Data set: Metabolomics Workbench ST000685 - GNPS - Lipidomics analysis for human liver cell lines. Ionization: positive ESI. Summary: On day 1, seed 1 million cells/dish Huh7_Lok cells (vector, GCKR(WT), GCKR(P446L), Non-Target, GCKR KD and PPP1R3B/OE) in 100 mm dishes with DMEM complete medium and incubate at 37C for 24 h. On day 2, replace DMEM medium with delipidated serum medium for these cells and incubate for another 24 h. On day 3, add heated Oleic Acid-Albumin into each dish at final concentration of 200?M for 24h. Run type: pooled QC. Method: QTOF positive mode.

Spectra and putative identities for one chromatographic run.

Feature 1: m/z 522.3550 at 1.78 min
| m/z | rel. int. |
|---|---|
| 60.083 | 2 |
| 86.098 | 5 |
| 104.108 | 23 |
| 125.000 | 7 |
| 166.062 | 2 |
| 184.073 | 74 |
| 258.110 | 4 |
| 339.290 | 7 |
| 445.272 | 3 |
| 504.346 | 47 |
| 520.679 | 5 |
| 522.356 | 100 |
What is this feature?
Lipid: LPC 18:1 (C26H52NO7P, [M+H]+). The chain is known only by its carbons and double bonds.
Peak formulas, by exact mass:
- 125.000 = C2H6O4P+
- 184.073 = C5H15NO4P+
- 258.110 = C8H21NO6P+
- 339.290 = C21H39O3+ (C5H14NO4P lost)
- 445.272 = C23H42O6P+ (C3H11NO lost)
- 504.346 = C26H51NO6P+ (H2O lost)
- 522.356 = C26H53NO7P+ precursor

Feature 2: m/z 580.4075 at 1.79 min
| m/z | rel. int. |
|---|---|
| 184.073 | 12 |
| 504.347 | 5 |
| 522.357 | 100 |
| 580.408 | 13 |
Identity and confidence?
No confident match or formula.

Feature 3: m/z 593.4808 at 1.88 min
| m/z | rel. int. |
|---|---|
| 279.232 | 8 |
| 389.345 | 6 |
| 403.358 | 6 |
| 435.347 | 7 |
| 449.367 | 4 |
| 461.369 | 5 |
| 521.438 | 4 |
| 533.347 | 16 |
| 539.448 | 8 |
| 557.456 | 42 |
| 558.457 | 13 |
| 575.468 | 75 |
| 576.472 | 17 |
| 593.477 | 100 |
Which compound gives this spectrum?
Composition C36H65O6+; not identified further.
Peak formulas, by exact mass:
- 279.232 = C18H31O2+
- 403.358 = C27H47O2+ (C9H18O4 lost)
- 435.347 = C27H47O4+ (C9H18O2 lost)
- 539.448 = C36H59O3+ (3 H2O lost)
- 557.456 = C36H61O4+ (2 H2O lost)
- 575.468 = C36H63O5+ (H2O lost)
- 593.477 = C36H65O6+ precursor

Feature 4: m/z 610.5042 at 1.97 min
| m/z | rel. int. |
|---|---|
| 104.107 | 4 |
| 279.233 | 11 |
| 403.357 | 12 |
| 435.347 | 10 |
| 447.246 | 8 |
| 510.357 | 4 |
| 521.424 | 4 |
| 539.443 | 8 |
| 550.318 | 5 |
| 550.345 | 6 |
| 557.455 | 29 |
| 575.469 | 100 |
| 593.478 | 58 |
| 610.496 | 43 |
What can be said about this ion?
C36H68NO6+; most likely C36H64O6 as [M+NH4]+. No structure assigned.
Peak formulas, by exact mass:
- 279.233 = C18H31O2+
- 403.357 = C27H47O2+
- 435.347 = C27H47O4+ (C9H21NO2 lost)
- 539.443 = C36H59O3+ (H9NO3 lost)
- 557.455 = C36H61O4+ (2 H2O + NH3 lost)
- 575.469 = C36H63O5+ (H2O + NH3 lost)
- 593.478 = C36H65O6+ (NH3 lost)
- 610.496 = C36H68NO6+ precursor

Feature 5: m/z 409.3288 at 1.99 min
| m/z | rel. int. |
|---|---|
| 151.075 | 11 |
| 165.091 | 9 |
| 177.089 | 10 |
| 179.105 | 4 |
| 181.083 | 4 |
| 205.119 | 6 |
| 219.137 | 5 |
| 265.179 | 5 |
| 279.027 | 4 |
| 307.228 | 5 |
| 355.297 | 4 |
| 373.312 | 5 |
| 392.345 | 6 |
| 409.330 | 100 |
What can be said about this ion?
No confident match or formula.

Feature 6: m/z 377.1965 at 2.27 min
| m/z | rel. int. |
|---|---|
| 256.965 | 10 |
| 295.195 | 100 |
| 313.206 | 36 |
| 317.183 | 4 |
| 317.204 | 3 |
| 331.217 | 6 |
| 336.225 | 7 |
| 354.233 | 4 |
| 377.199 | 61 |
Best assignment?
No confident match or formula.

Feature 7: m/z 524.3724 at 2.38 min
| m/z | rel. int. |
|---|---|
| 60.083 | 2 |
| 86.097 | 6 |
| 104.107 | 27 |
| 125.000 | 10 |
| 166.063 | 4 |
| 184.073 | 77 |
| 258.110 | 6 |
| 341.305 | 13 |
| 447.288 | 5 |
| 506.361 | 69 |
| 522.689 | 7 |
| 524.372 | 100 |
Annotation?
lysophosphatidylcholine; LPC 18:0; C26H54NO7P; [M+H]+.
Peak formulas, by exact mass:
- 104.107 = C5H14NO+
- 125.000 = C2H6O4P+
- 166.063 = C5H13NO3P+
- 184.073 = C5H15NO4P+
- 341.305 = C21H41O3+ (C5H14NO4P lost)
- 447.288 = C23H44O6P+ (C3H11NO lost)
- 506.361 = C26H53NO6P+ (H2O lost)
- 524.372 = C26H55NO7P+ precursor

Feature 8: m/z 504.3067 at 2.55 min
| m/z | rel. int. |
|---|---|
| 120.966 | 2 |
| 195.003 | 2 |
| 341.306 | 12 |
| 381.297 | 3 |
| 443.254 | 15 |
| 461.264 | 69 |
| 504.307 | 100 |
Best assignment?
[M+Na]+ of LPE 18:0, C23H48NO7P; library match, given at the level the spectrum supports.
Peak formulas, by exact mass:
- 195.003 = C3H9NaO6P+
- 341.306 = C21H41O3+ (C2H7NNaO4P lost)
- 381.297 = C21H42NaO4+ (C2H6NO3P lost)
- 443.254 = C21H41NaO6P+ (C2H7NO lost)
- 461.264 = C21H43NaO7P+ (C2H5N lost)
- 504.307 = C23H48NNaO7P+ precursor

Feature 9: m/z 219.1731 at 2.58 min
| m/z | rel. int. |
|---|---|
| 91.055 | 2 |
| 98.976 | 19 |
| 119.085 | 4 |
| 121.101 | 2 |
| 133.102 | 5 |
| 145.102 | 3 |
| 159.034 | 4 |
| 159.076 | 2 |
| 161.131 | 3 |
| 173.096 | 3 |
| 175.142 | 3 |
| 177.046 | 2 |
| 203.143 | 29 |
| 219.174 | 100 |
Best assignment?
Composition C15H23O+; not identified further.
Peak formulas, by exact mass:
- 91.055 = C7H7+ (C8H16O lost)
- 119.085 = C9H11+ (C6H12O lost)
- 121.101 = C9H13+ (C6H10O lost)
- 133.102 = C10H13+ (C5H10O lost)
- 161.131 = C12H17+ (C3H6O lost)
- 203.143 = C14H19O+ (CH4 lost)
- 219.174 = C15H23O+ precursor
Structure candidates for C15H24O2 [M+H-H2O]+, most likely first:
- 3,5-Di-tert-butyl-4-hydroxybenzyl alcohol, CC(C)(C)c1cc(CO)cc(C(C)(C)C)c1O (0.30)
- other (0.70)

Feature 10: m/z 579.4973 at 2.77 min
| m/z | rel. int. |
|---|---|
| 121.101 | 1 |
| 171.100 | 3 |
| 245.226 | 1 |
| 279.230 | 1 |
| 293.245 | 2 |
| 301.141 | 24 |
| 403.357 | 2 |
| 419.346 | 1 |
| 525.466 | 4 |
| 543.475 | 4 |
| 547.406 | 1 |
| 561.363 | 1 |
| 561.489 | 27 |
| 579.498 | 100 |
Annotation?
Formula C36H66O5 ([M+H]+), rings plus double bonds: 4. No structure assigned.
Peak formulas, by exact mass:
- 121.101 = C9H13+
- 245.226 = C18H29+
- 279.230 = C18H31O2+
- 293.245 = C19H33O2+
- 403.357 = C27H47O2+ (C9H20O3 lost)
- 525.466 = C36H61O2+ (3 H2O lost)
- 543.475 = C36H63O3+ (2 H2O lost)
- 561.489 = C36H65O4+ (H2O lost)
- 579.498 = C36H67O5+ precursor

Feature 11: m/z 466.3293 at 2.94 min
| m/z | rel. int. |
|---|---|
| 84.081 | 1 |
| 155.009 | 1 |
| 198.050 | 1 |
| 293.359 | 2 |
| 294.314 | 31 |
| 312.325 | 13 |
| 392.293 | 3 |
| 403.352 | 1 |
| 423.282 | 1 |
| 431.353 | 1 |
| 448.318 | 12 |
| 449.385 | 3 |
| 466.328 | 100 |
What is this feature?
C23H49NO6P+; most likely C23H48NO6P as [M+H]+. No structure assigned. Class: Glycerophospholipids.
Peak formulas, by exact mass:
- 294.314 = C20H40N+ (C3H9O6P lost)
- 312.325 = C20H42NO+ (C3H7O5P lost)
- 392.293 = C20H43NO4P+ (C3H6O2 lost)
- 448.318 = C23H47NO5P+ (H2O lost)
- 466.328 = C23H49NO6P+ precursor

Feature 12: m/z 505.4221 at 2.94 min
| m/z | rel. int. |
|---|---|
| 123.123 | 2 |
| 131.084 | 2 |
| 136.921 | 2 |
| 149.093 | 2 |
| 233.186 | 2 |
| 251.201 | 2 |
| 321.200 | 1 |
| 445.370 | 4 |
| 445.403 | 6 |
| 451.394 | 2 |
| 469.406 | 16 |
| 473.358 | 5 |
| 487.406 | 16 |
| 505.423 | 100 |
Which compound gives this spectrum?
No annotation.

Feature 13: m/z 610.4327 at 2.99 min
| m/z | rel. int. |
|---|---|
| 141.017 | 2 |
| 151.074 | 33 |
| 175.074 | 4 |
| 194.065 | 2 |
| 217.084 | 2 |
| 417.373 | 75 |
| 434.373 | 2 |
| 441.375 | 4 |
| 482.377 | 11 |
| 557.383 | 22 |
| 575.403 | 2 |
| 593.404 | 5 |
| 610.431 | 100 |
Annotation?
C34H60NO8+; most likely C34H56O8 as [M+NH4]+. No structure assigned. Class: Prenol lipids.
Peak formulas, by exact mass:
- 151.074 = C9H11O2+
- 175.074 = C11H11O2+
- 417.373 = C28H49O2+ (C6H11NO6 lost)
- 482.377 = C32H50O3+•
- 557.383 = C34H53O6+ (2 H2O + NH3 lost)
- 593.404 = C34H57O8+ (NH3 lost)
- 610.431 = C34H60NO8+ precursor
Structure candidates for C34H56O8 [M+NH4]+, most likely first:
- Cc1c(OC2OC(C(=O)O)C(O)C(O)C2O)cc2c(c1C)OC(C)(CCCC(C)CCCC(C)CCCC(C)C)CC2 (in silico) (0.19)
- other (0.81)

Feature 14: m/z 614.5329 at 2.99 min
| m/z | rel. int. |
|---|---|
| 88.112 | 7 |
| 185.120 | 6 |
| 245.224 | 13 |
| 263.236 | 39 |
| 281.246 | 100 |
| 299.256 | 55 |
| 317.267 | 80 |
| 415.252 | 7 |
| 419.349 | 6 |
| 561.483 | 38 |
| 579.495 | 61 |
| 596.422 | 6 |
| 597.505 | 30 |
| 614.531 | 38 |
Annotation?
Composition C36H72NO6+; not identified further.
Peak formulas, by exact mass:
- 245.224 = C18H29+
- 263.236 = C18H31O+
- 281.246 = C18H33O2+
- 299.256 = C18H35O3+
- 317.267 = C18H37O4+
- 561.483 = C36H65O4+ (2 H2O + NH3 lost)
- 579.495 = C36H67O5+ (H2O + NH3 lost)
- 597.505 = C36H69O6+ (NH3 lost)
- 614.531 = C36H72NO6+ precursor

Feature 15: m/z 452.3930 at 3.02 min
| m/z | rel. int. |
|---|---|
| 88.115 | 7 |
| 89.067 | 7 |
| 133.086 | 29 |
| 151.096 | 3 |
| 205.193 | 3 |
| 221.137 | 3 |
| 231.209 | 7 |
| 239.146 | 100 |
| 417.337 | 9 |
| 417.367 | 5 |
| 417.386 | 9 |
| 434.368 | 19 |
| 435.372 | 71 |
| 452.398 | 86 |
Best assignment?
Unknown.

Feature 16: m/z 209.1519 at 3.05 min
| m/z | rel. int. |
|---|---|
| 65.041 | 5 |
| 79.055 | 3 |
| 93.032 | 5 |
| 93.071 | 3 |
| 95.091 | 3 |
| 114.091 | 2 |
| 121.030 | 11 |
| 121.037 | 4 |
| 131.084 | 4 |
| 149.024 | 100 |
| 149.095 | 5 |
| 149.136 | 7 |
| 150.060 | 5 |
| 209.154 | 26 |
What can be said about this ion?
Unknown.

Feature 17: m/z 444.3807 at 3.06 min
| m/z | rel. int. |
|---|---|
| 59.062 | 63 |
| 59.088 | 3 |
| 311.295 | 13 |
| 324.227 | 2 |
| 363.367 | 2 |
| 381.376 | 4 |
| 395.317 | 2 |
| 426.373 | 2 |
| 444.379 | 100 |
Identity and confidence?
Not annotated.

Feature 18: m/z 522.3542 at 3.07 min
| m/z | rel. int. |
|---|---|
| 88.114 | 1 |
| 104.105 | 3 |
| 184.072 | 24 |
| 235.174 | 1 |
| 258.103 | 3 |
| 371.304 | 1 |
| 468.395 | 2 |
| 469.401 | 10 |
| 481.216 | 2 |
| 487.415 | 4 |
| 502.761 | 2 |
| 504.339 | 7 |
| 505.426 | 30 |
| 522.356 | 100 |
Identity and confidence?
[M+H]+ of LPC 18:1, C26H52NO7P (rule-based lipid annotation).
Peak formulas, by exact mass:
- 184.072 = C5H15NO4P+
- 522.356 = C26H53NO7P+ precursor

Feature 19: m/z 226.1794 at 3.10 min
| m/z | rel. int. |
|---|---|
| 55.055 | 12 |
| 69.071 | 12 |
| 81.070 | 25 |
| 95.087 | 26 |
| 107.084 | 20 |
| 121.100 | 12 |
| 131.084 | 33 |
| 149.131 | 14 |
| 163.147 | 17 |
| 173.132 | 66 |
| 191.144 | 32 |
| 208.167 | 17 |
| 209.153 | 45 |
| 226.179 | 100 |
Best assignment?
Composition C13H24NO2+; not identified further.
Peak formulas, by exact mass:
- 69.071 = C5H9+ (C8H15NO2 lost)
- 81.070 = C6H9+ (C7H15NO2 lost)
- 107.084 = C8H11+ (C5H13NO2 lost)
- 131.084 = C10H11+ (C3H13NO2 lost)
- 149.131 = C11H17+ (C2H7NO2 lost)
- 163.147 = C12H19+ (CH5NO2 lost)
- 173.132 = C13H17+ (2 H2O + NH3 lost)
- 191.144 = C13H19O+ (H2O + NH3 lost)
- 209.153 = C13H21O2+ (NH3 lost)
- 226.179 = C13H24NO2+ precursor

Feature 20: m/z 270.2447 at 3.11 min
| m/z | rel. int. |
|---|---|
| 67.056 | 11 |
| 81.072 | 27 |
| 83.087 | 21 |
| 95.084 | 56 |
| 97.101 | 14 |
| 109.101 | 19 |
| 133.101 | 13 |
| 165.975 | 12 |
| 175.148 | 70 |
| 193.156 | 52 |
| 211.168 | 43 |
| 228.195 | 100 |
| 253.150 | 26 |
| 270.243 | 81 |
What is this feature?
Composition C16H32NO2+; not identified further.
Peak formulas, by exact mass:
- 95.084 = C7H11+ (C9H21NO2 lost)
- 97.101 = C7H13+ (C9H19NO2 lost)
- 109.101 = C8H13+ (C8H19NO2 lost)
- 133.101 = C10H13+ (C6H19NO2 lost)
- 175.148 = C13H19+ (C3H13NO2 lost)
- 211.168 = C13H23O2+ (C3H9N lost)
- 228.195 = C13H26NO2+ (C3H6 lost)
- 270.243 = C16H32NO2+ precursor

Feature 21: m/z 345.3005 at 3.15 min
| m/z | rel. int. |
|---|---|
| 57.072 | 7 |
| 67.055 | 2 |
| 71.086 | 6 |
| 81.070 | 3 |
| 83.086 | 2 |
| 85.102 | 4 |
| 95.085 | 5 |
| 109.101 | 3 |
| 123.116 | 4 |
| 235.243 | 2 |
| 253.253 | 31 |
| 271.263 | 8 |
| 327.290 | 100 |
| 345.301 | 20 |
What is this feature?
Composition C20H41O4+; not identified further. Class: Glycerolipids.
Peak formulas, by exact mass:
- 71.086 = C5H11+
- 85.102 = C6H13+
- 95.085 = C7H11+
- 253.253 = C17H33O+ (C3H8O3 lost)
- 271.263 = C17H35O2+ (C3H6O2 lost)
- 327.290 = C20H39O3+ (H2O lost)
- 345.301 = C20H41O4+ precursor

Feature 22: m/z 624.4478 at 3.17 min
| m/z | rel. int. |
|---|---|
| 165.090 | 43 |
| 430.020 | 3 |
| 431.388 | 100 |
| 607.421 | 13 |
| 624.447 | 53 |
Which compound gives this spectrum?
C35H62NO8+; most likely C35H58O8 as [M+NH4]+. No structure assigned. Class: Prenol lipids.
Peak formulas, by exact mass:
- 165.090 = C10H13O2+
- 431.388 = C29H51O2+ (C6H11NO6 lost)
- 607.421 = C35H59O8+ (NH3 lost)
- 624.447 = C35H62NO8+ precursor
Structure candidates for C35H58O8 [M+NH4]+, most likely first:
- Cc1c(C)c2c(c(C)c1OC1OC(C(=O)O)C(O)C(O)C1O)CCC(C)(CCCC(C)CCCC(C)CCCC(C)C)O2 (in silico) (0.23)
- other (0.77)

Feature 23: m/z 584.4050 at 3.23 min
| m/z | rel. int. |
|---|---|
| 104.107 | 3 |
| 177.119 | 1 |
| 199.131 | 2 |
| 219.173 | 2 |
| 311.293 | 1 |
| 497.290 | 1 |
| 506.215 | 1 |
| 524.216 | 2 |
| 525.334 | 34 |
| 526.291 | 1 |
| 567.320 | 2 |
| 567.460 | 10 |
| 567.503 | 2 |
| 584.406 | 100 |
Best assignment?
No confident match or formula.

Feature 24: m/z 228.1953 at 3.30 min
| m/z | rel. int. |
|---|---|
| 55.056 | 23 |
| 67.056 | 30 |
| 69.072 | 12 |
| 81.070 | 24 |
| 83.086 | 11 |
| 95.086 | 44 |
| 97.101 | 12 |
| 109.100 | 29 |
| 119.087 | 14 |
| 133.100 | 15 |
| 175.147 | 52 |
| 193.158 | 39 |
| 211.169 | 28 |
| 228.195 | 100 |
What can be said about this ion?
Composition C13H26NO2+; not identified further. Class: Fatty Acyls.
Peak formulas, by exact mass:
- 81.070 = C6H9+ (C7H17NO2 lost)
- 83.086 = C6H11+ (C7H15NO2 lost)
- 95.086 = C7H11+ (C6H15NO2 lost)
- 97.101 = C7H13+ (C6H13NO2 lost)
- 109.100 = C8H13+ (C5H13NO2 lost)
- 133.100 = C10H13+ (C3H13NO2 lost)
- 175.147 = C13H19+ (2 H2O + NH3 lost)
- 193.158 = C13H21O+ (H2O + NH3 lost)
- 211.169 = C13H23O2+ (NH3 lost)
- 228.195 = C13H26NO2+ precursor

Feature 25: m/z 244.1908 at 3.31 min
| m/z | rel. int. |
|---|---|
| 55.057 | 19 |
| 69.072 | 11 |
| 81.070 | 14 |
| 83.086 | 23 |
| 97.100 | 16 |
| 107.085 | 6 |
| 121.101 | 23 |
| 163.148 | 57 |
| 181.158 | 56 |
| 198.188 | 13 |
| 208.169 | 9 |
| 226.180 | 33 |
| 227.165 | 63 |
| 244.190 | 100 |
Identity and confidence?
Level 3: related to the [M+H]+ ion of Brassylic acid, O=C(O)CCCCCCCCCCCC(=O)O, with +HN -O (-0.9840 Da). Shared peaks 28, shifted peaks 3. That gives C13H25NO3 ([M+H]+). The formula is firmer than the structure.
Peak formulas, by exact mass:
- 81.070 = C6H9+ (C7H17NO3 lost)
- 83.086 = C6H11+ (C7H15NO3 lost)
- 97.100 = C7H13+ (C6H13NO3 lost)
- 107.085 = C8H11+ (C5H15NO3 lost)
- 121.101 = C9H13+ (C4H13NO3 lost)
- 163.148 = C12H19+ (CH7NO3 lost)
- 181.158 = C12H21O+ (CH5NO2 lost)
- 208.169 = C13H22NO+ (2 H2O lost)
- 226.180 = C13H24NO2+ (H2O lost)
- 227.165 = C13H23O3+ (NH3 lost)
- 244.190 = C13H26NO3+ precursor

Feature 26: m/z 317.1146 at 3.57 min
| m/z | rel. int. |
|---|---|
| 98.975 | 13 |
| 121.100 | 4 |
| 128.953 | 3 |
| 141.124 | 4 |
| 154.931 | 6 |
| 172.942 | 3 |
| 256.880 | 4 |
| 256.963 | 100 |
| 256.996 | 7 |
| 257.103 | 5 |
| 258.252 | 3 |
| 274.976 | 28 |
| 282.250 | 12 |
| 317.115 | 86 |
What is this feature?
No confident match or formula.

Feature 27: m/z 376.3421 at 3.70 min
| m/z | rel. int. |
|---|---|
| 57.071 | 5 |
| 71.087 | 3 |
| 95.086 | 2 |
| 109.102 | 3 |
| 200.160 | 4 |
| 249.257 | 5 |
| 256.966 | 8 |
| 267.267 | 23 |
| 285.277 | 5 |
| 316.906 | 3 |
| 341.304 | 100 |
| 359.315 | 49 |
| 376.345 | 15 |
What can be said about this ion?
C21H46NO4+; most likely C21H42O4 as [M+NH4]+. No structure assigned. Class: Glycerolipids.
Peak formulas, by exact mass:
- 249.257 = C18H33+ (C3H13NO4 lost)
- 267.267 = C18H35O+ (C3H11NO3 lost)
- 285.277 = C18H37O2+ (C3H9NO2 lost)
- 341.304 = C21H41O3+ (H2O + NH3 lost)
- 359.315 = C21H43O4+ (NH3 lost)
- 376.345 = C21H46NO4+ precursor

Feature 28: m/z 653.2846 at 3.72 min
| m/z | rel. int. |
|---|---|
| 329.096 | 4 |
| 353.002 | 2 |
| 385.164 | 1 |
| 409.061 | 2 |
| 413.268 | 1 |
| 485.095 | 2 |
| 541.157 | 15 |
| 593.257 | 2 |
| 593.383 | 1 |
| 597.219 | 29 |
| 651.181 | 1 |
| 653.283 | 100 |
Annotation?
Formula C36H39F3N2O6 ([M+H]+), rings plus double bonds: 17. No structure assigned.
Peak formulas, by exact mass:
- 485.095 = C24H16F3N2O6+ (C12H24 lost)
- 541.157 = C28H24F3N2O6+ (C8H16 lost)
- 597.219 = C32H32F3N2O6+ (C4H8 lost)
- 653.283 = C36H40F3N2O6+ precursor

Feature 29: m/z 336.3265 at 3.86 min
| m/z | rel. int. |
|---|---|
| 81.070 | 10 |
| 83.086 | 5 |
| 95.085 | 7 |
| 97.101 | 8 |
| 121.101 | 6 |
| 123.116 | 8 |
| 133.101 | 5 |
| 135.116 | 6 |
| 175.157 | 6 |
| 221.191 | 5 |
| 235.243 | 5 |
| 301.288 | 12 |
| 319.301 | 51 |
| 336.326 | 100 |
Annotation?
Composition C22H42NO+; not identified further.
Peak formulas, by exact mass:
- 81.070 = C6H9+
- 83.086 = C6H11+
- 95.085 = C7H11+
- 97.101 = C7H13+
- 121.101 = C9H13+
- 123.116 = C9H15+
- 133.101 = C10H13+
- 135.116 = C10H15+
- 235.243 = C17H31+ (C5H11NO lost)
- 301.288 = C22H37+ (H2O + NH3 lost)
- 319.301 = C22H39O+ (NH3 lost)
- 336.326 = C22H42NO+ precursor

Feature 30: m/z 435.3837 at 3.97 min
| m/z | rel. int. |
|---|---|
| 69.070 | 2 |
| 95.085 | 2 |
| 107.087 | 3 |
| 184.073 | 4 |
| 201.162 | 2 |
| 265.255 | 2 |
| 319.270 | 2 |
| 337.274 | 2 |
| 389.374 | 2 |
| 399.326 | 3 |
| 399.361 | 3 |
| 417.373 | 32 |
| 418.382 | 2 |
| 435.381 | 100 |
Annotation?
Composition C28H51O3+; not identified further.
Peak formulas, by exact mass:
- 69.070 = C5H9+
- 95.085 = C7H11+
- 201.162 = C15H21+
- 337.274 = C21H37O3+ (C7H14 lost)
- 399.361 = C28H47O+ (2 H2O lost)
- 417.373 = C28H49O2+ (H2O lost)
- 435.381 = C28H51O3+ precursor
